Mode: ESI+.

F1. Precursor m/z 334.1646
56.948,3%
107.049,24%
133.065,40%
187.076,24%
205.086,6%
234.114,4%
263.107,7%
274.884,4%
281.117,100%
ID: Ion C18H24NO5+, likely [M+NH4]+ of C18H20O5; structure open. It comes off at 197 s.
Ranked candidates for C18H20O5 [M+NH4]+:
  O=C(O)C(Cc1cccc(O)c1)C(CO)Cc1cccc(O)c1 (in silico) 20%
  none of these 80%
Peak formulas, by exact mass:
  107.049 C7H7O+
  133.065 C9H9O+
  187.076 C12H11O2+ loss of C6H13NO3
  205.086 C12H13O3+ loss of C6H11NO2
  263.107 C18H15O2+ loss of H9NO3
  281.117 C18H17O3+ loss of 2 H2O + NH3

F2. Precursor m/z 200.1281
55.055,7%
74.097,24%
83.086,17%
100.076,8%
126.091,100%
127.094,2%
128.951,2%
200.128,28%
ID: Composition C10H18NO3+; not identified further. It comes off at 199 s.
Peak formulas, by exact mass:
  55.055 C4H7+ loss of C6H11NO3
  74.097 C4H12N+ loss of C6H6O3
  83.086 C6H11+ loss of C4H7NO3
  100.076 C5H10NO+ loss of C5H8O2
  126.091 C7H12NO+ loss of C3H6O2
  200.128 precursor

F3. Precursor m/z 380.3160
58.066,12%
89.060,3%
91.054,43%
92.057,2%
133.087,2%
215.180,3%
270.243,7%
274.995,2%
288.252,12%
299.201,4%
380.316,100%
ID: Composition C23H42NO3+; not identified further. It comes off at 196 s.
Peak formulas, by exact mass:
  58.066 C3H8N+
  91.054 C7H7+
  270.243 C16H32NO2+ loss of C7H10O
  288.252 C16H34NO3+ loss of C7H8
  380.316 precursor

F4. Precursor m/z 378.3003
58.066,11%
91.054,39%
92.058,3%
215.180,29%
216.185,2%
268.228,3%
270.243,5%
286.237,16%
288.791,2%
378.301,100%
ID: Composition C23H40NO3+; not identified further. It comes off at 197 s.
Peak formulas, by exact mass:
  58.066 C3H8N+
  91.054 C7H7+
  215.180 C16H23+ loss of C7H17NO3
  268.228 C16H30NO2+ loss of C7H10O
  270.243 C16H32NO2+ loss of C7H8O
  286.237 C16H32NO3+ loss of C7H8
  378.301 precursor

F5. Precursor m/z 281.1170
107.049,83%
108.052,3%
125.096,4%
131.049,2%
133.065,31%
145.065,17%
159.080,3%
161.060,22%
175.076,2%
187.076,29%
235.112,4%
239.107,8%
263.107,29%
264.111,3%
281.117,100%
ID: Composition C18H17O3+; not identified further. It comes off at 195 s.
Peak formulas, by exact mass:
  107.049 C7H7O+ loss of C11H10O2
  133.065 C9H9O+ loss of C9H8O2
  145.065 C10H9O+ loss of C8H8O2
  159.080 C11H11O+ loss of C7H6O2
  161.060 C10H9O2+ loss of C8H8O
  187.076 C12H11O2+ loss of C6H6O
  235.112 C17H15O+ loss of CH2O2
  239.107 C16H15O2+ loss of C2H2O
  263.107 C18H15O2+ loss of H2O
  281.117 precursor

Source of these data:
Sample origin: Rattus norvegicus
MS platform: Q Exactive
Preparation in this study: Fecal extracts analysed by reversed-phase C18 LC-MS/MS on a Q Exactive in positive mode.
Material: feces
Setting: chronic disruption of rhythms
Treatment: control diet
Data set: ONR Primary - Rat - fecal
Keywords: ONR, Stool, metabolomics, sleep, GNPS
